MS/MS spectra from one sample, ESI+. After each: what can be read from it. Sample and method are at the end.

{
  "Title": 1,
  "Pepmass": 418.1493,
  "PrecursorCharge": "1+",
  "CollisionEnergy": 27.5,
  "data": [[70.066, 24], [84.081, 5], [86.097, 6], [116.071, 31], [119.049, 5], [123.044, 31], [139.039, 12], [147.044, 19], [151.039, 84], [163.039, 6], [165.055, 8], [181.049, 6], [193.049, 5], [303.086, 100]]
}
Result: C21H24NO8+; most likely C21H23NO8 as [M+H]+. No structure assigned. Class: Flavonoids.
Possible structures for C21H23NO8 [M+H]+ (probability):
  O=C(O)C1CCCN1Cc1c(O)cc(O)c2c1OC(c1ccc(O)c(O)c1)C(O)C2 (in silico) 0.17
  none of these 0.83
Peaks:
  303.086: C16H15O6+
  193.049: C10H9O4+
  181.049: C9H9O4+
  165.055: C9H9O3+
  163.039: C9H7O3+
  151.039: C8H7O3+
  147.044: C9H7O2+
  139.039: C7H7O3+
  123.044: C7H7O2+
  119.049: C8H7O+
  116.071: C5H10NO2+
  86.097: C5H12N+
  84.081: C5H10N+
  70.066: C4H8N+

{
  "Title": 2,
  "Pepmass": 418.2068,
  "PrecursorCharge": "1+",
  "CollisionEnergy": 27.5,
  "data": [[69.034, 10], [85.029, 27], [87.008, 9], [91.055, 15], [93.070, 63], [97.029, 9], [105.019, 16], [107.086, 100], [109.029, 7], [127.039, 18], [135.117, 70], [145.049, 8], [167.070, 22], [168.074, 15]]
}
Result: C19H32NO9+; most likely C19H28O9 as [M+NH4]+. No structure assigned. Class: Prenol lipids.
Peaks:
  167.070: C9H11O3+
  145.049: C6H9O4+
  135.117: C10H15+
  127.039: C6H7O3+
  109.029: C6H5O2+
  107.086: C8H11+
  105.019: C3H5O4+
  97.029: C5H5O2+
  93.070: C7H9+
  91.055: C7H7+
  87.008: C3H3O3+
  85.029: C4H5O2+
  69.034: C4H5O+

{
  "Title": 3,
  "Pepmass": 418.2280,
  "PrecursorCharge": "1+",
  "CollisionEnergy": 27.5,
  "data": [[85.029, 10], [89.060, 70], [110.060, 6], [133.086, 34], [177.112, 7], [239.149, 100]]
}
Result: C16H36NO11+; most likely C16H32O11 as [M+NH4]+. No structure assigned.
Possible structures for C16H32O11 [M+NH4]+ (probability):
  OCCOCCOCCOCCOCCOC1OC(CO)C(O)C(O)C1O (in silico) 0.20
  none of these 0.80
Peaks:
  239.149: C10H23O6+
  177.112: C8H17O4+
  133.086: C6H13O3+
  89.060: C4H9O2+
  85.029: C4H5O2+

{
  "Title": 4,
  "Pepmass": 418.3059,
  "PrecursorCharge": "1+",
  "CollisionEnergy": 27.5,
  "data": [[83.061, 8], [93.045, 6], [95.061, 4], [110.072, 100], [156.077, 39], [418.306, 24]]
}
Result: C24H40N3O3+; most likely C24H39N3O3 as [M+H]+. No structure assigned.
Peaks:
  418.306: C24H40N3O3+ (precursor)
  156.077: C6H10N3O2+
  110.072: C5H8N3+
  95.061: C5H7N2+
  93.045: C5H5N2+
  83.061: C4H7N2+

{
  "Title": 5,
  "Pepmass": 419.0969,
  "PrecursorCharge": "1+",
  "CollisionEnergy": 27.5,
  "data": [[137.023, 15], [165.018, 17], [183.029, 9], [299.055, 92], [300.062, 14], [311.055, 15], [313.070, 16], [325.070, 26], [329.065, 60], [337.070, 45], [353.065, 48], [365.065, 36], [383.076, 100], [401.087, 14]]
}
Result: Ion formula C20H19O10+; adduct and structure open. Class: Flavonoids.
Peaks:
  401.087: C20H17O9+ (H2O lost)
  383.076: C20H15O8+ (2 H2O lost)
  353.065: C19H13O7+ (CH6O3 lost)
  337.070: C19H13O6+ (CH6O4 lost)
  329.065: C17H13O7+ (C3H6O3 lost)
  311.055: C17H11O6+
  299.055: C16H11O6+
  183.029: C8H7O5+
  165.018: C8H5O4+
  137.023: C7H5O3+

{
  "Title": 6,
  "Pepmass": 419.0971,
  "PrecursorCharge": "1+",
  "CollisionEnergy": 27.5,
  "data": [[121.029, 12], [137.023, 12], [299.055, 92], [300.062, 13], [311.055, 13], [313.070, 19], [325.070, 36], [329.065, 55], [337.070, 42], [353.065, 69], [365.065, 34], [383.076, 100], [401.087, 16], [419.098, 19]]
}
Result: Ion formula C20H19O10+; adduct and structure open.
Peaks:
  419.098: C20H19O10+ (precursor)
  401.087: C20H17O9+ (H2O lost)
  383.076: C20H15O8+ (2 H2O lost)
  365.065: C20H13O7+ (3 H2O lost)
  353.065: C19H13O7+ (CH6O3 lost)
  337.070: C19H13O6+ (CH6O4 lost)
  311.055: C17H11O6+
  299.055: C16H11O6+
  137.023: C7H5O3+
  121.029: C7H5O2+

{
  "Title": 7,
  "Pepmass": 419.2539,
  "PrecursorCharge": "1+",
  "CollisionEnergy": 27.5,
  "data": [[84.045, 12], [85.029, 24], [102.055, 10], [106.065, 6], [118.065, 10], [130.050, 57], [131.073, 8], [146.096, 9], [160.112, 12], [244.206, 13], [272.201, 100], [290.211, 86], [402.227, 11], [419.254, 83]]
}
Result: Tentative composition C23H35N2O5+.
Peaks:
  419.254: C23H35N2O5+ (precursor)
  290.211: C18H28NO2+
  272.201: C18H26NO+
  244.206: C17H26N+
  160.112: C11H14N+
  146.096: C10H12N+
  130.050: C5H8NO3+
  118.065: C8H8N+
  106.065: C7H8N+
  102.055: C4H8NO2+
  85.029: C4H5O2+
  84.045: C4H6NO+

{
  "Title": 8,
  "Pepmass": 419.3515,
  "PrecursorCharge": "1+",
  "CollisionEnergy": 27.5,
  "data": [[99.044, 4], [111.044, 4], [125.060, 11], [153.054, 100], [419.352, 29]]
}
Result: C27H47O3+; most likely C27H46O3 as [M+H]+. No structure assigned.
Possible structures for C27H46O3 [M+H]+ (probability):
  CCCCCCCCCCCCCCCCCCCCC1=CC(=O)C=C(OC)C1=O (in silico) 0.08
  COc1c(O)cc(O)cc1CCC(C)CCCC(C)CCCC(C)CCC=C(C)C 0.04
  none of these 0.88
Peaks:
  419.352: C27H47O3+ (precursor)
  153.054: C8H9O3+
  125.060: C7H9O2+
  111.044: C6H7O2+
  99.044: C5H7O2+

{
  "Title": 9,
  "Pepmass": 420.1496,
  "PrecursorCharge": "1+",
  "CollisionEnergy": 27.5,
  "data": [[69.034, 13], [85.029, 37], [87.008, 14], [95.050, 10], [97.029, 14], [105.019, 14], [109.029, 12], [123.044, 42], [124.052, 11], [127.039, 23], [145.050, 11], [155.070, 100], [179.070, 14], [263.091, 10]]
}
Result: Ion formula C17H26NO11+; adduct and structure open.
Peaks:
  263.091: C14H15O5+
  179.070: C10H11O3+
  155.070: C8H11O3+
  145.050: C6H9O4+
  127.039: C6H7O3+
  124.052: C7H8O2+•
  123.044: C7H7O2+
  109.029: C6H5O2+
  105.019: C3H5O4+
  97.029: C5H5O2+
  95.050: C6H7O+
  87.008: C3H3O3+
  85.029: C4H5O2+
  69.034: C4H5O+

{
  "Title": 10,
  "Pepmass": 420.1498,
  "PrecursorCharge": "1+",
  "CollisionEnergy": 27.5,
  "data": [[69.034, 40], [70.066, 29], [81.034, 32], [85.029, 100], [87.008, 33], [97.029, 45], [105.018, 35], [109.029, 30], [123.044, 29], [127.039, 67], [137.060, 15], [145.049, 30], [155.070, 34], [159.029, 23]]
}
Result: Ion formula C17H26NO11+; adduct and structure open.
Peaks:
  159.029: C6H7O5+
  155.070: C8H11O3+
  145.049: C6H9O4+
  137.060: C8H9O2+
  127.039: C6H7O3+
  123.044: C7H7O2+
  109.029: C6H5O2+
  105.018: C3H5O4+
  97.029: C5H5O2+
  87.008: C3H3O3+
  85.029: C4H5O2+
  81.034: C5H5O+
  69.034: C4H5O+

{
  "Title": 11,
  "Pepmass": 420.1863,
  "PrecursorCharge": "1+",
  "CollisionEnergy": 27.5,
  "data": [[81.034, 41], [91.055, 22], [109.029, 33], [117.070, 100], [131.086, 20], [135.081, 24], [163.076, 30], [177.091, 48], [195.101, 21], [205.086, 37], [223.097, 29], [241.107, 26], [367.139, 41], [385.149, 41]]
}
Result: C18H30NO10+; most likely C18H26O10 as [M+NH4]+. No structure assigned.
Peaks:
  367.139: C18H23O8+ (2 H2O + NH3 lost)
  241.107: C12H17O5+
  223.097: C12H15O4+
  205.086: C12H13O3+
  195.101: C11H15O3+
  177.091: C11H13O2+
  163.076: C10H11O2+
  135.081: C9H11O+
  131.086: C10H11+
  117.070: C9H9+
  109.029: C6H5O2+
  91.055: C7H7+
  81.034: C5H5O+

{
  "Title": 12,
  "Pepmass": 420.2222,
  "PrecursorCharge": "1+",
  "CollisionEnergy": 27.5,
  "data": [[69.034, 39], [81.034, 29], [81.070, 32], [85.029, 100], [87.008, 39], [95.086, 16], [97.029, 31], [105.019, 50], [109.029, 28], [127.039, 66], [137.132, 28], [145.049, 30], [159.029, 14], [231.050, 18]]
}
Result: C19H34NO9+; most likely C19H30O9 as [M+NH4]+. No structure assigned.
Possible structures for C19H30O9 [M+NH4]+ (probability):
  CC(C)=CCCC(C)=CCOC1OC(COC(=O)CC(=O)O)C(O)C(O)C1O 0.19
  C=CC(C)(CCC=C(C)C)OC1OC(COC(=O)CC(=O)O)C(O)C(O)C1O 0.16
  none of these 0.65
Peaks:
  231.050: C9H11O7+
  159.029: C6H7O5+
  145.049: C6H9O4+
  137.132: C10H17+
  127.039: C6H7O3+
  109.029: C6H5O2+
  105.019: C3H5O4+
  97.029: C5H5O2+
  95.086: C7H11+
  87.008: C3H3O3+
  85.029: C4H5O2+
  81.070: C6H9+
  81.034: C5H5O+
  69.034: C4H5O+

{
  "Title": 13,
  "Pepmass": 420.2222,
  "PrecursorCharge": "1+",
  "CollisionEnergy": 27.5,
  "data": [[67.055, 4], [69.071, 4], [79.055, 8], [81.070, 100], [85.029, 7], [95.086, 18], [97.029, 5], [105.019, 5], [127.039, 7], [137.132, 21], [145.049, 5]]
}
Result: C19H34NO9+; most likely C19H30O9 as [M+NH4]+. No structure assigned.
Possible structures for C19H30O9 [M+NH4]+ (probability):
  C=CC(C)(CCC=C(C)C)OC1OC(COC(=O)CC(=O)O)C(O)C(O)C1O 0.44
  CC(C)=CCCC(C)=CCOC1OC(COC(=O)CC(=O)O)C(O)C(O)C1O 0.33
  none of these 0.23
Peaks:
  145.049: C6H9O4+
  137.132: C10H17+
  127.039: C6H7O3+
  105.019: C3H5O4+
  97.029: C5H5O2+
  95.086: C7H11+
  85.029: C4H5O2+
  81.070: C6H9+
  79.055: C6H7+
  69.071: C5H9+
  67.055: C5H7+

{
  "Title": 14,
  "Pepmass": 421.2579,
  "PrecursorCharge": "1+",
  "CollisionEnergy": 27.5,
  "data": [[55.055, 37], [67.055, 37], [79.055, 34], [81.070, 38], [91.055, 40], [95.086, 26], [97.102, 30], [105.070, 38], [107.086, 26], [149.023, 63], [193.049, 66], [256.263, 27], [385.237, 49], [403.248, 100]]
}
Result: Level 4: C24H37O6+.
Peaks:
  403.248: C24H35O5+ (H2O lost)
  193.049: C10H9O4+
  149.023: C8H5O3+
  107.086: C8H11+
  105.070: C8H9+
  97.102: C7H13+
  95.086: C7H11+
  91.055: C7H7+
  81.070: C6H9+
  79.055: C6H7+
  67.055: C5H7+
  55.055: C4H7+

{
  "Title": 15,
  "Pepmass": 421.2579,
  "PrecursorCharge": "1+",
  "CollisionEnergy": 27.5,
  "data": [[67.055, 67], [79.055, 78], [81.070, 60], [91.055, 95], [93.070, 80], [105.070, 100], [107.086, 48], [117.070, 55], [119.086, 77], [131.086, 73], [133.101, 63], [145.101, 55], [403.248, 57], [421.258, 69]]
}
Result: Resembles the [M+H]+ spectrum of Bufalin (CC12CCC(O)CC1CCC1C2CCC2(C)C(c3ccc(=O)oc3)CCC12O, m/z 387.2530); the precursor differs by +H2O2. That gives C24H36O6 ([M+H]+). Reads as two hydroxyls across a double bond. The link is tentative.
Peaks:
  421.258: C24H37O6+ (precursor)
  403.248: C24H35O5+ (H2O lost)
  145.101: C11H13+
  133.101: C10H13+
  131.086: C10H11+
  119.086: C9H11+
  117.070: C9H9+
  107.086: C8H11+
  105.070: C8H9+
  93.070: C7H9+
  91.055: C7H7+
  81.070: C6H9+
  79.055: C6H7+
  67.055: C5H7+

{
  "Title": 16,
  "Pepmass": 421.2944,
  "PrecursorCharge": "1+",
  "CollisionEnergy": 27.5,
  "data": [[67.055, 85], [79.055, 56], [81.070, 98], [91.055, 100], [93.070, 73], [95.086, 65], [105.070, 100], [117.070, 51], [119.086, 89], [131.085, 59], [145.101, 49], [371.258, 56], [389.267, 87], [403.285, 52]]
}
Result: Ion formula C25H41O5+; adduct and structure open.
Peaks:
  403.285: C25H39O4+ (H2O lost)
  371.258: C24H35O3+ (CH6O2 lost)
  145.101: C11H13+
  131.085: C10H11+
  119.086: C9H11+
  117.070: C9H9+
  105.070: C8H9+
  95.086: C7H11+
  93.070: C7H9+
  91.055: C7H7+
  81.070: C6H9+
  79.055: C6H7+
  67.055: C5H7+

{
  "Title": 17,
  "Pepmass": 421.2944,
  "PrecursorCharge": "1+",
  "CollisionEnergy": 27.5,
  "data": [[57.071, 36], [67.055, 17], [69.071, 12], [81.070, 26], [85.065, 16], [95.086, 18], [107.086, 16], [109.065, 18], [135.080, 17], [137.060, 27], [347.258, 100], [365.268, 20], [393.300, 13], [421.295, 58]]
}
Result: Ion formula C25H41O5+; adduct and structure open.
Peaks:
  421.295: C25H41O5+ (precursor)
  393.300: C24H41O4+ (CO lost)
  365.268: C22H37O4+ (C3H4O lost)
  347.258: C22H35O3+ (C3H6O2 lost)
  137.060: C8H9O2+
  135.080: C9H11O+
  109.065: C7H9O+
  107.086: C8H11+
  95.086: C7H11+
  85.065: C5H9O+
  81.070: C6H9+
  69.071: C5H9+
  67.055: C5H7+
  57.071: C4H9+

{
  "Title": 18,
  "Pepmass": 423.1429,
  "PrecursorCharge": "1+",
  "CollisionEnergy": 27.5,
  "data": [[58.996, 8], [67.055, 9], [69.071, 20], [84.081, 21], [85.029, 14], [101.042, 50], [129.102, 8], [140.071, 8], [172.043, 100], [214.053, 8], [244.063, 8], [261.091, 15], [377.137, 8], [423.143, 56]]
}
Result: C16H27N2O9S+; most likely C16H26N2O9S as [M+H]+. No structure assigned.
Peaks:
  423.143: C16H27N2O9S+ (precursor)
  261.091: C10H17N2O4S+
  214.053: C9H12NO3S+
  172.043: C7H10NO2S+
  140.071: C7H10NO2+
  129.102: C6H13N2O+
  101.042: C5H9S+
  85.029: C4H5O2+
  84.081: C5H10N+
  69.071: C5H9+
  67.055: C5H7+
  58.996: C2H3S+

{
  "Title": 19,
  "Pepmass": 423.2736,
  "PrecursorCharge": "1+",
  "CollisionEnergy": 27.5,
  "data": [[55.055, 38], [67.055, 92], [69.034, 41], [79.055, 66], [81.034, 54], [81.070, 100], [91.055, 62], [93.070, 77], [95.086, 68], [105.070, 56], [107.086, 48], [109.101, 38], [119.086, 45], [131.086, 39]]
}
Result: Ion formula C24H39O6+; adduct and structure open.
Peaks:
  131.086: C10H11+
  119.086: C9H11+
  109.101: C8H13+
  107.086: C8H11+
  105.070: C8H9+
  95.086: C7H11+
  93.070: C7H9+
  91.055: C7H7+
  81.070: C6H9+
  81.034: C5H5O+
  79.055: C6H7+
  69.034: C4H5O+
  67.055: C5H7+
  55.055: C4H7+

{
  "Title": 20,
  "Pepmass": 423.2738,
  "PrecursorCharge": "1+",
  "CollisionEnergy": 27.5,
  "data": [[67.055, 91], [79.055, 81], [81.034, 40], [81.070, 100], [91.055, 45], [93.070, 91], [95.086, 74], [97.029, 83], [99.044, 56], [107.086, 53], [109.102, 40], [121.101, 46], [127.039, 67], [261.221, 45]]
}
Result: Ion formula C24H39O6+; adduct and structure open.
Peaks:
  261.221: C18H29O+
  127.039: C6H7O3+
  121.101: C9H13+
  109.102: C8H13+
  107.086: C8H11+
  99.044: C5H7O2+
  97.029: C5H5O2+
  95.086: C7H11+
  93.070: C7H9+
  91.055: C7H7+
  81.070: C6H9+
  81.034: C5H5O+
  79.055: C6H7+
  67.055: C5H7+

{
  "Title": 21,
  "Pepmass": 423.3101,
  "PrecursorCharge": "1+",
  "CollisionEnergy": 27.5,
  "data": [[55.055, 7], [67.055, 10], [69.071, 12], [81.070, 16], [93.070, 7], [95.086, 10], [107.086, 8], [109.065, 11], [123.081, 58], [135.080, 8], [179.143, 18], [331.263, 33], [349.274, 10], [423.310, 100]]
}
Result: Ion formula C25H43O5+; adduct and structure open.
Peaks:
  423.310: C25H43O5+ (precursor)
  349.274: C22H37O3+ (C3H6O2 lost)
  331.263: C22H35O2+ (C3H8O3 lost)
  179.143: C12H19O+
  135.080: C9H11O+
  123.081: C8H11O+
  109.065: C7H9O+
  107.086: C8H11+
  95.086: C7H11+
  93.070: C7H9+
  81.070: C6H9+
  69.071: C5H9+
  67.055: C5H7+
  55.055: C4H7+

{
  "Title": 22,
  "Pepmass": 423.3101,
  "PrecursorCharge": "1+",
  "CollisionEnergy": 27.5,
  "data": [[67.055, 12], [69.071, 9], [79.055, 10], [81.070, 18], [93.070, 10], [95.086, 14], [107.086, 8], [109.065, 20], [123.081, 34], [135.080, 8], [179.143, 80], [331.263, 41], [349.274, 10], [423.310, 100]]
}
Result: C25H43O5+; most likely C25H42O5 as [M+H]+. No structure assigned.
Possible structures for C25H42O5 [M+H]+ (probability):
  CCCCCc1oc(C=CCCCCCCCCC(=O)OCC(O)CO)c(C)c1C (in silico) 0.16
  none of these 0.84
Peaks:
  423.310: C25H43O5+ (precursor)
  349.274: C22H37O3+ (C3H6O2 lost)
  331.263: C22H35O2+ (C3H8O3 lost)
  179.143: C12H19O+
  135.080: C9H11O+
  123.081: C8H11O+
  109.065: C7H9O+
  107.086: C8H11+
  95.086: C7H11+
  93.070: C7H9+
  81.070: C6H9+
  79.055: C6H7+
  69.071: C5H9+
  67.055: C5H7+

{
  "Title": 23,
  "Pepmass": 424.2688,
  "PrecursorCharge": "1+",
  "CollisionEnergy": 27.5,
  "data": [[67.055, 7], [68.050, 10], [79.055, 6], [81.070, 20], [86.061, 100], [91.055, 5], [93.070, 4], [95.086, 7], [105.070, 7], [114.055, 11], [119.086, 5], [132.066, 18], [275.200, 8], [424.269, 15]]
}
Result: Ion formula C23H38NO6+; adduct and structure open.
Peaks:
  424.269: C23H38NO6+ (precursor)
  275.200: C18H27O2+
  132.066: C5H10NO3+
  119.086: C9H11+
  114.055: C5H8NO2+
  105.070: C8H9+
  95.086: C7H11+
  93.070: C7H9+
  91.055: C7H7+
  86.061: C4H8NO+
  81.070: C6H9+
  79.055: C6H7+
  68.050: C4H6N+
  67.055: C5H7+

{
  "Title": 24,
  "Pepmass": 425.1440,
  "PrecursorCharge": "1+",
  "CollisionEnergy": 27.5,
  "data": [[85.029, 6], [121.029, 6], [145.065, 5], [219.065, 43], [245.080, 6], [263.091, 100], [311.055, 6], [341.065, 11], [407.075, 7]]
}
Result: C20H25O10+; most likely C20H24O10 as [M+H]+. No structure assigned.
Peaks:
  341.065: C18H13O7+ (C2H12O3 lost)
  311.055: C17H11O6+
  263.091: C14H15O5+
  219.065: C12H11O4+
  145.065: C10H9O+
  121.029: C7H5O2+
  85.029: C4H5O2+

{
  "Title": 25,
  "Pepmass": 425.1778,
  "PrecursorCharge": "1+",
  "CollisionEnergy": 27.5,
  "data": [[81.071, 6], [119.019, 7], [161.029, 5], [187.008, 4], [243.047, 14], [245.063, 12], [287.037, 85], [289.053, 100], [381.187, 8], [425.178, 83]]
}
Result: C19H30NaO9+; most likely C19H30O9 as [M+Na]+. No structure assigned.
Possible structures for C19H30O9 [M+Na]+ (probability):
  C=CC(C)(CCC=C(C)C)OC1OC(COC(=O)CC(=O)O)C(O)C(O)C1O 0.49
  CC(C)=CCCC(C)=CCOC1OC(COC(=O)CC(=O)O)C(O)C(O)C1O 0.18
  none of these 0.33
Peaks:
  425.178: C19H30NaO9+ (precursor)
  289.053: C9H14NaO9+
  287.037: C9H12NaO9+
  245.063: C8H14NaO7+
  243.047: C8H12NaO7+
  187.008: C3H7O9+
  81.071: C6H9+

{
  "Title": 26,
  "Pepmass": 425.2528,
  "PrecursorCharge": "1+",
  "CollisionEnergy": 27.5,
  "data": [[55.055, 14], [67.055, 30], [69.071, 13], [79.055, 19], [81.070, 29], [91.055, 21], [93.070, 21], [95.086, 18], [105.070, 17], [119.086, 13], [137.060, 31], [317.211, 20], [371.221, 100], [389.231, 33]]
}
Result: Ion formula C23H37O7+; adduct and structure open.
Peaks:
  371.221: C23H31O4+ (3 H2O lost)
  317.211: C20H29O3+
  137.060: C8H9O2+
  119.086: C9H11+
  105.070: C8H9+
  95.086: C7H11+
  93.070: C7H9+
  91.055: C7H7+
  81.070: C6H9+
  79.055: C6H7+
  69.071: C5H9+
  67.055: C5H7+
  55.055: C4H7+

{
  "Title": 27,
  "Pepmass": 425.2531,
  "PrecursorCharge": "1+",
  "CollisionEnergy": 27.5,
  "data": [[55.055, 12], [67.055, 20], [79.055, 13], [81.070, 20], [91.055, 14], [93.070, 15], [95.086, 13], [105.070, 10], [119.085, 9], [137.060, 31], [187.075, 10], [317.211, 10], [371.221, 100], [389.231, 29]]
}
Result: Ion formula C23H37O7+; adduct and structure open.
Peaks:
  371.221: C23H31O4+ (3 H2O lost)
  187.075: C12H11O2+
  137.060: C8H9O2+
  119.085: C9H11+
  105.070: C8H9+
  95.086: C7H11+
  93.070: C7H9+
  91.055: C7H7+
  81.070: C6H9+
  79.055: C6H7+
  67.055: C5H7+
  55.055: C4H7+

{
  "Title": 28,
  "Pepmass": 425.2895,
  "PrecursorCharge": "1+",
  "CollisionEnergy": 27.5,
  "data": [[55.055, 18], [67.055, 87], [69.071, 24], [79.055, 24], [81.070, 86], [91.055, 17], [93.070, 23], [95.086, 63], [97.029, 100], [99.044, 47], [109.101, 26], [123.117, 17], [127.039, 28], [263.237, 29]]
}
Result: Ion formula C24H41O6+; adduct and structure open.
Peaks:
  263.237: C18H31O+
  127.039: C6H7O3+
  123.117: C9H15+
  109.101: C8H13+
  99.044: C5H7O2+
  97.029: C5H5O2+
  95.086: C7H11+
  93.070: C7H9+
  91.055: C7H7+
  81.070: C6H9+
  79.055: C6H7+
  69.071: C5H9+
  67.055: C5H7+
  55.055: C4H7+

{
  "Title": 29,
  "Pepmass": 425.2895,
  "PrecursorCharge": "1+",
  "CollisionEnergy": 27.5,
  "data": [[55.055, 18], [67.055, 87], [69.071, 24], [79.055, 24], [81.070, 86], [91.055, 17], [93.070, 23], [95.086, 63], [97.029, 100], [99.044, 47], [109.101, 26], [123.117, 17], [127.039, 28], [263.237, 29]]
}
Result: Ion formula C24H41O6+; adduct and structure open.
Peaks:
  263.237: C18H31O+
  127.039: C6H7O3+
  123.117: C9H15+
  109.101: C8H13+
  99.044: C5H7O2+
  97.029: C5H5O2+
  95.086: C7H11+
  93.070: C7H9+
  91.055: C7H7+
  81.070: C6H9+
  79.055: C6H7+
  69.071: C5H9+
  67.055: C5H7+
  55.055: C4H7+

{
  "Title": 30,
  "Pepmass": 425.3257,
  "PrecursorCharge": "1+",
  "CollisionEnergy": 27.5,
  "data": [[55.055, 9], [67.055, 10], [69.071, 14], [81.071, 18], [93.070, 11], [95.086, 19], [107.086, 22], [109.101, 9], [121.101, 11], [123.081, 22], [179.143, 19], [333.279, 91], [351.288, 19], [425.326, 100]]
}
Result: C25H45O5+; most likely C25H44O5 as [M+H]+. No structure assigned.
Possible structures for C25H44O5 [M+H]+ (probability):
  CCCCCc1oc(CCCCCCCCCCC(=O)OCC(O)CO)c(C)c1C (in silico) 0.08
  CCCCCc1oc(CCCCCCCCCCC(=O)OC(CO)CO)c(C)c1C (in silico) 0.03
  none of these 0.89
Peaks:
  425.326: C25H45O5+ (precursor)
  333.279: C22H37O2+ (C3H8O3 lost)
  179.143: C12H19O+
  123.081: C8H11O+
  121.101: C9H13+
  109.101: C8H13+
  107.086: C8H11+
  95.086: C7H11+
  93.070: C7H9+
  81.071: C6H9+
  69.071: C5H9+
  67.055: C5H7+
  55.055: C4H7+

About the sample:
Study organism: Passiflora edulis
MS platform: Q Exactive
Title: Reference metabolome of Passiflora edulis, several tissues, redundant spectra removed
